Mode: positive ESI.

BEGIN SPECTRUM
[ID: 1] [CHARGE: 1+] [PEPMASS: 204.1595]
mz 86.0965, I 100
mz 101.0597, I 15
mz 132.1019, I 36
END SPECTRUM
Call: Likely formula C10H21NO3 ([M+H]+, ion C10H22NO3+). Confidence 0.98. tR 5.6 min.
Peak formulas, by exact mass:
- 86.0965 = C5H12N+ loss of C5H10O3
- 101.0597 = C5H9O2+ loss of C5H13NO
- 132.1019 = C6H14NO2+ loss of C4H8O

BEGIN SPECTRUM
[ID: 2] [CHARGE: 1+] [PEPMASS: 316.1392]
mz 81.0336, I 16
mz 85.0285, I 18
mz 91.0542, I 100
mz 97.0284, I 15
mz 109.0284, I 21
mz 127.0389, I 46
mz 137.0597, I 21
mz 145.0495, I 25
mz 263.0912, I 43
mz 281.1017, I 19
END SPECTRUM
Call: Likely formula C14H18O7 ([M+NH4]+, ion C14H22NO7+). Likely class: Organooxygen compounds. Confidence 0.99. tR 5.6 min.
Possible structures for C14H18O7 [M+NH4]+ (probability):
- 0.14 O=C(Cc1ccccc1)OCC1OC(O)C(O)C(O)C1O (in silico)
- 0.86 not listed
Peak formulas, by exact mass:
- 81.0336 = C5H5O+
- 85.0285 = C4H5O2+
- 91.0542 = C7H7+
- 97.0284 = C5H5O2+
- 109.0284 = C6H5O2+
- 127.0389 = C6H7O3+ loss of C8H15NO4
- 137.0597 = C8H9O2+ loss of C6H13NO5
- 145.0495 = C6H9O4+ loss of C8H13NO3
- 263.0912 = C14H15O5+ loss of 2 H2O + NH3
- 281.1017 = C14H17O6+ loss of H2O + NH3

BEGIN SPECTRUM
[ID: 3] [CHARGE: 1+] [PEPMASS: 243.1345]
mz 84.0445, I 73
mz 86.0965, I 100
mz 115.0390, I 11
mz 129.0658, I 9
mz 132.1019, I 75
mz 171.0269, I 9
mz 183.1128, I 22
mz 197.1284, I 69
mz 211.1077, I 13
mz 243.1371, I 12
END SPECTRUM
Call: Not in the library, but it fragments like Pyroglutamylvaline (CC(C)C(NC(=O)C1CCC(=O)N1)C(=O)O) offset by +14.0157 = +CH2. That gives C11H18N2O4 ([M+H]+). Likely change: one more CH2 (methylated form or homolog). Treat the relationship as a lead only. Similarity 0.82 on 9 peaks. tR 5.7 min.
Peak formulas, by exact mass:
- 84.0445 = C4H6NO+ loss of C7H13NO3
- 86.0965 = C5H12N+ loss of C6H7NO4
- 129.0658 = C5H9N2O2+ loss of C6H10O2
- 132.1019 = C6H14NO2+ loss of C5H5NO2
- 183.1128 = C9H15N2O2+ loss of C2H4O2
- 197.1284 = C10H17N2O2+ loss of CH2O2
- 211.1077 = C10H15N2O3+ loss of CH4O

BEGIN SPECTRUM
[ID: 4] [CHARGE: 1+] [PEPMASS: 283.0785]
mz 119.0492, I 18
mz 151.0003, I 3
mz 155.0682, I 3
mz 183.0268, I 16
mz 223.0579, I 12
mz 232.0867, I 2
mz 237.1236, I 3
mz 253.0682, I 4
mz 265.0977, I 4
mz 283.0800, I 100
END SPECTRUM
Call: Ion formula C11H16NaO7+; adduct and structure open. Confidence 0.94. tR 5.7 min.
Peak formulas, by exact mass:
- 119.0492 = C8H7O+ loss of C3H9NaO6
- 151.0003 = C5H4NaO4+ loss of C6H12O3
- 155.0682 = C6H12NaO3+ loss of C5H4O4
- 183.0268 = C6H8NaO5+ loss of C5H8O2
- 223.0579 = C9H12NaO5+ loss of C2H4O2
- 253.0682 = C10H14NaO6+ loss of CH2O
- 283.0800 = precursor

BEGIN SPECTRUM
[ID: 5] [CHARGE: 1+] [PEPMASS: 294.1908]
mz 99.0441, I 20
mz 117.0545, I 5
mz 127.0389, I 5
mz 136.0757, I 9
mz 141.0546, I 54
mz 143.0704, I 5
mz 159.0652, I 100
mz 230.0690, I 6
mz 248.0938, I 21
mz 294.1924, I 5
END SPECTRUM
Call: Ion formula C13H28NO6+; adduct and structure open. Confidence 0.93. tR 5.7 min.
Peak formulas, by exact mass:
- 99.0441 = C5H7O2+ loss of C8H21NO4
- 117.0545 = C5H9O3+ loss of C8H19NO3
- 127.0389 = C6H7O3+ loss of C7H21NO3
- 141.0546 = C7H9O3+ loss of C6H19NO3
- 143.0704 = C7H11O3+ loss of C6H17NO3
- 159.0652 = C7H11O4+ loss of C6H17NO2
- 294.1924 = precursor

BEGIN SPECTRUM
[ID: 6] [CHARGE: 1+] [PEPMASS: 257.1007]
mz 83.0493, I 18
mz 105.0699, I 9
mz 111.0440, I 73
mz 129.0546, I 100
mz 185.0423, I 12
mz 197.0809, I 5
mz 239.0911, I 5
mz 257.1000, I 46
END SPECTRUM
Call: Ion formula C12H17O6+; adduct and structure open. Confidence 0.99. tR 5.8 min.
Peak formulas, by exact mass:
- 83.0493 = C5H7O+ loss of C7H10O5
- 105.0699 = C8H9+ loss of C4H8O6
- 111.0440 = C6H7O2+ loss of C6H10O4
- 129.0546 = C6H9O3+ loss of C6H8O3
- 197.0809 = C10H13O4+ loss of C2H4O2
- 239.0911 = C12H15O5+ loss of H2O
- 257.1000 = precursor

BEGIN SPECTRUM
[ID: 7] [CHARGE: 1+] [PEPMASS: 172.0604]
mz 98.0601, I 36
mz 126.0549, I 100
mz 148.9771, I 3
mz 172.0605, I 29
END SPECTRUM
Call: Ion formula C7H10NO4+; adduct and structure open. Confidence 1.00. tR 5.8 min.
Possible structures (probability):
- 0.30 N-acetyl-dl-glutamic acid, CC(=O)NC(CCC(=O)O)C(=O)O as [M+H-H2O]+
- 0.09 2-[formyl(methyl)amino]pentanedioic acid, CN(C=O)C(CCC(=O)O)C(=O)O as [M+H-H2O]+
- 0.06 4-(1-carboxyethylamino)-4-oxobutanoic acid, CC(NC(=O)CCC(=O)O)C(=O)O as [M+H-H2O]+
- 0.04 2,3,4,5-tetrahydrodipicolinic acid, O=C(O)C1=NC(C(=O)O)CCC1 as [M+H]+
- 0.51 not listed
Peak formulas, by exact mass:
- 98.0601 = C5H8NO+ loss of C2H2O3
- 126.0549 = C6H8NO2+ loss of CH2O2
- 172.0605 = precursor

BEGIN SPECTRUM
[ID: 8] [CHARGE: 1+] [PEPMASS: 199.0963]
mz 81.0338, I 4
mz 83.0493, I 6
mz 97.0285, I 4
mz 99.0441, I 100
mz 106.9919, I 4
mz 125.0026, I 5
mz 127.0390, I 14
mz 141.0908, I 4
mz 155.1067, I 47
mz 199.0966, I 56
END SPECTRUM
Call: Ion formula C10H15O4+; adduct and structure open. Confidence 1.00. tR 5.8 min.
Peak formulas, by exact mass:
- 81.0338 = C5H5O+ loss of C5H10O3
- 83.0493 = C5H7O+ loss of C5H8O3
- 99.0441 = C5H7O2+ loss of C5H8O2
- 127.0390 = C6H7O3+ loss of C4H8O
- 155.1067 = C9H15O2+ loss of CO2
- 199.0966 = precursor

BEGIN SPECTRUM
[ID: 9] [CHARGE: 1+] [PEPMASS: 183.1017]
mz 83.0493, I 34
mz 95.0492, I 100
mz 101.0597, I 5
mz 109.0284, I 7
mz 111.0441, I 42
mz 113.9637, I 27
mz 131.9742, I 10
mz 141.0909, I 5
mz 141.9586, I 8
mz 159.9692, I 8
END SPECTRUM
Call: Ion formula C10H15O3+; adduct and structure open. Confidence 1.00. tR 5.8 min.
Peak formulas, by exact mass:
- 83.0493 = C5H7O+ loss of C5H8O2
- 95.0492 = C6H7O+ loss of C4H8O2
- 101.0597 = C5H9O2+ loss of C5H6O
- 109.0284 = C6H5O2+ loss of C4H10O
- 111.0441 = C6H7O2+ loss of C4H8O
- 141.0909 = C8H13O2+ loss of C2H2O

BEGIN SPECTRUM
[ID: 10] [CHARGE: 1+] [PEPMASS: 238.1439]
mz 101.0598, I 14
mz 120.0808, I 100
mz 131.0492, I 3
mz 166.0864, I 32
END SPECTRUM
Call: Likely formula C13H19NO3 ([M+H]+, ion C13H20NO3+). Likely class: Carboxylic acids and derivatives. Confidence 0.96. tR 5.9 min.
Peak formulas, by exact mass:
- 101.0598 = C5H9O2+ loss of C8H11NO
- 120.0808 = C8H10N+ loss of C5H10O3
- 166.0864 = C9H12NO2+ loss of C4H8O

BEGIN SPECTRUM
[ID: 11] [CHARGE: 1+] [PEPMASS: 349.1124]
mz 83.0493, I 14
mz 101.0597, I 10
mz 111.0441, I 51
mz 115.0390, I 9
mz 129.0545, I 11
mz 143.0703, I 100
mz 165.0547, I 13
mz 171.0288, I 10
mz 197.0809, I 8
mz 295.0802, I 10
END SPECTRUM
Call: Ion formula C14H21O10+; adduct and structure open. Confidence 0.99. tR 5.9 min.
Peak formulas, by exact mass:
- 83.0493 = C5H7O+
- 101.0597 = C5H9O2+
- 111.0441 = C6H7O2+
- 115.0390 = C5H7O3+
- 129.0545 = C6H9O3+
- 143.0703 = C7H11O3+
- 165.0547 = C9H9O3+ loss of C5H12O7
- 171.0288 = C7H7O5+ loss of C7H14O5
- 197.0809 = C10H13O4+ loss of C4H8O6
- 295.0802 = C14H15O7+ loss of 3 H2O

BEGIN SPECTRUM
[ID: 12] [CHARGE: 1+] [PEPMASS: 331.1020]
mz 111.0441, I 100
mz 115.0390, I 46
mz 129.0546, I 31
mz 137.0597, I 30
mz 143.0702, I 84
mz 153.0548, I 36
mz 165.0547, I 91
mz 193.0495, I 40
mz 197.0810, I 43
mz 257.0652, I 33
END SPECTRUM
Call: Ion formula C14H19O9+; adduct and structure open. Confidence 1.00. tR 5.9 min.
Peak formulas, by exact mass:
- 111.0441 = C6H7O2+
- 115.0390 = C5H7O3+
- 129.0546 = C6H9O3+
- 137.0597 = C8H9O2+ loss of C6H10O7
- 143.0702 = C7H11O3+ loss of C7H8O6
- 153.0548 = C8H9O3+ loss of C6H10O6
- 165.0547 = C9H9O3+ loss of C5H10O6
- 193.0495 = C10H9O4+ loss of C4H10O5
- 197.0810 = C10H13O4+ loss of C4H6O5
- 257.0652 = C11H13O7+ loss of C3H6O2

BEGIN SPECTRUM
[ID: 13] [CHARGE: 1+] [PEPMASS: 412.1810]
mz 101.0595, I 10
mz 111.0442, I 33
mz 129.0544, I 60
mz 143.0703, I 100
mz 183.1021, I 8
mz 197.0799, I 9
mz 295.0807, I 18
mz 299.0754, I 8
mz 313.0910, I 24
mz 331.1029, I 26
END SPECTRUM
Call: Likely formula C16H26O11 ([M+NH4]+, ion C16H30NO11+). Confidence 0.94. tR 5.9 min.
Peak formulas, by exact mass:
- 101.0595 = C5H9O2+
- 111.0442 = C6H7O2+
- 129.0544 = C6H9O3+
- 143.0703 = C7H11O3+
- 183.1021 = C10H15O3+
- 197.0799 = C10H13O4+
- 295.0807 = C14H15O7+ loss of C2H15NO4
- 299.0754 = C13H15O8+ loss of C3H15NO3
- 313.0910 = C14H17O8+ loss of C2H13NO3
- 331.1029 = C14H19O9+ loss of C2H11NO2

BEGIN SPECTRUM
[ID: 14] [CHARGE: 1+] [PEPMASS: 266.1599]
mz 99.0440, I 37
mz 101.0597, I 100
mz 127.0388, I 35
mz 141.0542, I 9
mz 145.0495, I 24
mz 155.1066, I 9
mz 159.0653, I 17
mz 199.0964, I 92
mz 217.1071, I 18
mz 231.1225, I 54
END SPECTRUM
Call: Likely formula C11H20O6 ([M+NH4]+, ion C11H24NO6+). Confidence 0.99. tR 5.9 min.
Peak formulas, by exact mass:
- 99.0440 = C5H7O2+ loss of C6H17NO4
- 101.0597 = C5H9O2+ loss of C6H15NO4
- 127.0388 = C6H7O3+ loss of C5H17NO3
- 141.0542 = C7H9O3+ loss of C4H15NO3
- 145.0495 = C6H9O4+ loss of C5H15NO2
- 155.1066 = C9H15O2+ loss of C2H9NO4
- 199.0964 = C10H15O4+ loss of CH9NO2
- 217.1071 = C10H17O5+ loss of CH7NO
- 231.1225 = C11H19O5+ loss of H2O + NH3

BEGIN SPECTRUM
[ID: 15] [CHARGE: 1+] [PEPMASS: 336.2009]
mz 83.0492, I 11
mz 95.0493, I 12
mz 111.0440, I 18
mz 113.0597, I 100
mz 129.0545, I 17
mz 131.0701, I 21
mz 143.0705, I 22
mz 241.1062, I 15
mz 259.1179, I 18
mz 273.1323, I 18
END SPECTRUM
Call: Likely formula C15H26O7 ([M+NH4]+, ion C15H30NO7+). Confidence 0.97. tR 5.9 min.
Peak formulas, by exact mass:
- 83.0492 = C5H7O+
- 95.0493 = C6H7O+
- 111.0440 = C6H7O2+
- 113.0597 = C6H9O2+
- 129.0545 = C6H9O3+
- 131.0701 = C6H11O3+
- 143.0705 = C7H11O3+ loss of C8H19NO4
- 241.1062 = C12H17O5+ loss of C3H13NO2
- 259.1179 = C12H19O6+ loss of C3H11NO
- 273.1323 = C13H21O6+ loss of C2H9NO

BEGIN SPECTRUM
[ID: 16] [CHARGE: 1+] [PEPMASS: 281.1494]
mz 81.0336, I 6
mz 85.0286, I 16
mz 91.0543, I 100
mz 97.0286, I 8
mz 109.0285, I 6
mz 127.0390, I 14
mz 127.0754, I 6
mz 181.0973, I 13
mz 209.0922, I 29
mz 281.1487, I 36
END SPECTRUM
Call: Ion formula probably C14H21N2O4+. Confidence 0.51. tR 5.9 min.
Peak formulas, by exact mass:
- 81.0336 = C5H5O+
- 85.0286 = C4H5O2+ loss of C10H16N2O2
- 91.0543 = C7H7+ loss of C7H14N2O4
- 97.0286 = C5H5O2+ loss of C9H16N2O2
- 109.0285 = C6H5O2+ loss of C8H16N2O2
- 127.0390 = C6H7O3+ loss of C8H14N2O
- 127.0754 = C7H11O2+ loss of C7H10N2O2
- 181.0973 = C9H13N2O2+ loss of C5H8O2
- 209.0922 = C10H13N2O3+ loss of C4H8O
- 281.1487 = precursor

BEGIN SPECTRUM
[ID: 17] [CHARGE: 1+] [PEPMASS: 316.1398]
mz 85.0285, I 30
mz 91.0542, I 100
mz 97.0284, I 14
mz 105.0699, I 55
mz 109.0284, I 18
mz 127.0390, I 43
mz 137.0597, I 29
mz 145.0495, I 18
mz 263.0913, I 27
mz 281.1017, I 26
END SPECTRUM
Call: Likely formula C14H18O7 ([M+NH4]+, ion C14H22NO7+). Confidence 0.99. tR 5.9 min.
Possible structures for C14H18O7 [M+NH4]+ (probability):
- 0.14 O=C(Cc1ccccc1)OCC1OC(O)C(O)C(O)C1O (in silico)
- 0.86 not listed
Peak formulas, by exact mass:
- 85.0285 = C4H5O2+
- 91.0542 = C7H7+
- 97.0284 = C5H5O2+
- 105.0699 = C8H9+
- 109.0284 = C6H5O2+
- 127.0390 = C6H7O3+ loss of C8H15NO4
- 137.0597 = C8H9O2+ loss of C6H13NO5
- 145.0495 = C6H9O4+ loss of C8H13NO3
- 263.0913 = C14H15O5+ loss of 2 H2O + NH3
- 281.1017 = C14H17O6+ loss of H2O + NH3

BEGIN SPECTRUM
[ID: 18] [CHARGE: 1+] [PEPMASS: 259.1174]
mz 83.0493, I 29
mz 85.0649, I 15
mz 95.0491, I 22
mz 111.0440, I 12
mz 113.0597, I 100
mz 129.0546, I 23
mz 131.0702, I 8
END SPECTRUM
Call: Ion formula C12H19O6+; adduct and structure open. Confidence 1.00. May be an in-source fragment of scan 15. tR 6.0 min.
Peak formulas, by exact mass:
- 83.0493 = C5H7O+ loss of C7H12O5
- 85.0649 = C5H9O+ loss of C7H10O5
- 95.0491 = C6H7O+ loss of C6H12O5
- 111.0440 = C6H7O2+ loss of C6H12O4
- 113.0597 = C6H9O2+ loss of C6H10O4
- 129.0546 = C6H9O3+ loss of C6H10O3
- 131.0702 = C6H11O3+ loss of C6H8O3

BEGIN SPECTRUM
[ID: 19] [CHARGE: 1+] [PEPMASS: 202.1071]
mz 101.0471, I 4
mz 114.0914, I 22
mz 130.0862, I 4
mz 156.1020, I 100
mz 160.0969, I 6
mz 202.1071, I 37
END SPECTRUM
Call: Ion formula C9H16NO4+; adduct and structure open. Confidence 1.00. tR 6.0 min.
Peak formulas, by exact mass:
- 114.0914 = C6H12NO+ loss of C3H4O3
- 156.1020 = C8H14NO2+ loss of CH2O2
- 160.0969 = C7H14NO3+ loss of C2H2O
- 202.1071 = precursor

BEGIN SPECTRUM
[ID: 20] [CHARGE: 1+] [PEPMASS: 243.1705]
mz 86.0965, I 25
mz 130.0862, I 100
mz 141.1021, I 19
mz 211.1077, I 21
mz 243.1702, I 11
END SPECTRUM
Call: Ion formula C12H23N2O3+; adduct and structure open. Confidence 0.96. tR 6.0 min.
Peak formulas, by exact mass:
- 86.0965 = C5H12N+ loss of C7H11NO3
- 130.0862 = C6H12NO2+ loss of C6H11NO
- 141.1021 = C7H13N2O+ loss of C5H10O2
- 243.1702 = precursor

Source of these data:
Source: Serratia plymuthica
MS platform: Q-Exactive
Preparation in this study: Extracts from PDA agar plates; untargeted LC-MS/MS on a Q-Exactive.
Treatment: monoculture
Medium: PDA agar
Title: Fusarium - Serratia Interaction
Keywords: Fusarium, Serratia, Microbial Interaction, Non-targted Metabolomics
